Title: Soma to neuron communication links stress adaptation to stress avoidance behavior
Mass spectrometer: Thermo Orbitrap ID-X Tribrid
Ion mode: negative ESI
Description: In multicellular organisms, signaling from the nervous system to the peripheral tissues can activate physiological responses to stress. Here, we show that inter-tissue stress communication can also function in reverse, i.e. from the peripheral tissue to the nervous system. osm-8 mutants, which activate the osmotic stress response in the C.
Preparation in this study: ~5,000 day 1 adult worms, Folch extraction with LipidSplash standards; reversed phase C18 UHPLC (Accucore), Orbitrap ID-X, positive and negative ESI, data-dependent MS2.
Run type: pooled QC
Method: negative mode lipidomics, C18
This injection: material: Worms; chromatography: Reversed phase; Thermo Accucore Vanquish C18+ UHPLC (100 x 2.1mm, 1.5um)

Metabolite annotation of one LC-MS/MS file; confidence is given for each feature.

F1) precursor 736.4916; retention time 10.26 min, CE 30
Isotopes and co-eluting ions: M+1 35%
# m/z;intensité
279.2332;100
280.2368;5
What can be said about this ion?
C41H71NO8P-; most likely C41H72NO8P as [M-H]-. No structure assigned. Likely class: Glycerophospholipids.

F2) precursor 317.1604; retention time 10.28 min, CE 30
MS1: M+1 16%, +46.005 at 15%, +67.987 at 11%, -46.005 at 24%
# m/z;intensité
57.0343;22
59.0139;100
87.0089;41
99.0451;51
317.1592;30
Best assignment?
Ion formula C15H25O7-; adduct and structure open.

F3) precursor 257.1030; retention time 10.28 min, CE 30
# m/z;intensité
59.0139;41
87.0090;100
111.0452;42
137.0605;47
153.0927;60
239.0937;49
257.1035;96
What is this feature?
Peaks explained: 153.0927 C9H13O2-, 137.0605 C8H9O2-, 111.0452 C6H7O2-, 87.0090 C3H3O3-, 59.0139 C2H3O2-. Ion formula C12H17O6-; adduct and structure open.

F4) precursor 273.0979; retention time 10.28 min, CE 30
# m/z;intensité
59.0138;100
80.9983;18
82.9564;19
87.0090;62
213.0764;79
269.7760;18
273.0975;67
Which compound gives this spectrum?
Ion formula C12H17O7-; adduct and structure open.

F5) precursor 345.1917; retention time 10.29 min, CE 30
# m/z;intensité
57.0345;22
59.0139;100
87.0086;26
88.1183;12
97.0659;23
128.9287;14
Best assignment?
Ion formula C17H29O7-; adduct and structure open.

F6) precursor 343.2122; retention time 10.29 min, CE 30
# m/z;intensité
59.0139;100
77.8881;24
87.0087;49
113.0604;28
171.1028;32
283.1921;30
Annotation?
Ion formula C18H31O6-; adduct and structure open.

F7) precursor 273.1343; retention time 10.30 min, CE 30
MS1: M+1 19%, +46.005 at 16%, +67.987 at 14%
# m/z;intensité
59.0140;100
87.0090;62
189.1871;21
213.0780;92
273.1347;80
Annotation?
Fragment formulas: 87.0090 C3H3O3-, 59.0140 C2H3O2-. Ion formula C13H21O6-; adduct and structure open.

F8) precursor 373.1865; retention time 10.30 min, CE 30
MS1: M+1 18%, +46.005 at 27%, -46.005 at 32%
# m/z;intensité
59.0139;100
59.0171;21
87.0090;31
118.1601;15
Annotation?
Ion formula C18H29O8-; adduct and structure open.

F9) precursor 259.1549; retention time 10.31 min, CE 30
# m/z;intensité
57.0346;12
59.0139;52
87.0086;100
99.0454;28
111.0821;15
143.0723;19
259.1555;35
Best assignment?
Ion formula C13H23O5-; adduct and structure open.

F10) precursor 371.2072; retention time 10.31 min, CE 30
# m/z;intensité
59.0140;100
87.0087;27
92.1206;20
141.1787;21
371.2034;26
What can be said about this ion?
Ion formula C19H31O7-; adduct and structure open.

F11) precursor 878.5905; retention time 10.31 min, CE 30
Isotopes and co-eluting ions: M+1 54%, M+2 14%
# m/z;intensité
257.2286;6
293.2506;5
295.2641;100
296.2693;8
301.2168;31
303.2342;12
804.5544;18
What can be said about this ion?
Assigned ions: 301.2168 C20H29O2-, 295.2641 C19H35O2-. Lipid: PC 19:1_20:5 (C47H82NO8P, [M+CH3COO]-). Chain lengths come from the fragments; sn-positions and double-bond positions are open.

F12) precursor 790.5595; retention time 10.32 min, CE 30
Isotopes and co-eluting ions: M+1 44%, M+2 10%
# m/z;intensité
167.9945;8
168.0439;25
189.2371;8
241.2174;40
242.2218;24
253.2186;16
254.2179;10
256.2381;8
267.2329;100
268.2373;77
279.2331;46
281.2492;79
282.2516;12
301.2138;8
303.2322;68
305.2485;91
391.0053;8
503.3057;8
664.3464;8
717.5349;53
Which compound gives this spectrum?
Assigned ions: 305.2485 C20H33O2-, 267.2329 C17H31O2-. C42H81NO10P-; most likely C41H80NO8P as [M+HCOO]-. No structure assigned. Likely class: Glycerophospholipids.

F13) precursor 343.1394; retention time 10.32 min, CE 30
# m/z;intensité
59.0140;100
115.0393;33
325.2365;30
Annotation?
Ion formula C16H23O8-; adduct and structure open.

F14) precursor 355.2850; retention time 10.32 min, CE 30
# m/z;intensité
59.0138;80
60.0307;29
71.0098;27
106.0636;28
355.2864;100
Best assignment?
Ion formula C21H39O4-; adduct and structure open.

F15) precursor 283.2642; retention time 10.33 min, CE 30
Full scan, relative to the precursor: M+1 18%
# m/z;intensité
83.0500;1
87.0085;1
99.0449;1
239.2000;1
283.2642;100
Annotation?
Ion formula C18H35O2-; adduct and structure open.

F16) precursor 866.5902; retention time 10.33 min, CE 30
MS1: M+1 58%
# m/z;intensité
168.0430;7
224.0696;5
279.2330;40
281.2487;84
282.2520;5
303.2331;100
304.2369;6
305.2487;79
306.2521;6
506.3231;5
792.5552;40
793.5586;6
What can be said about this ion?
PC 38:5, C46H82NO8P, [M+CH3COO]-; phosphatidylcholine by its class-specific fragments. Sum composition; the individual chains are not resolved.

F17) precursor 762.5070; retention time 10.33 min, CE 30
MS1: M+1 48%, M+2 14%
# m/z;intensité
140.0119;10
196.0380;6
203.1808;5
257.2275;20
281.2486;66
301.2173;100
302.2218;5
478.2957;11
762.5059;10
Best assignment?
phosphatidylethanolamine; PE 18:1_20:5; C43H74NO8P; [M-H]-.

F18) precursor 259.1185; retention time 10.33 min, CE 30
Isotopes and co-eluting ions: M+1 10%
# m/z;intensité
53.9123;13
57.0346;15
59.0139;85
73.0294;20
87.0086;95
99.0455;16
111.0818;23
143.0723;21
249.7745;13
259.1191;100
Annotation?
Ion formula C12H19O6-; adduct and structure open.

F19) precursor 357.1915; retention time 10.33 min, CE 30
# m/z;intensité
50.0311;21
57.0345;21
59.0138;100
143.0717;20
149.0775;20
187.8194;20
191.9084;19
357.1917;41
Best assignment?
Ion formula C18H29O7-; adduct and structure open.

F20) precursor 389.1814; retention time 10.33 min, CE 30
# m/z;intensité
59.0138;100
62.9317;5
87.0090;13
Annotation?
Assigned ions: 87.0090 C3H3O3-, 59.0138 C2H3O2-. Ion formula C18H29O9-; adduct and structure open.
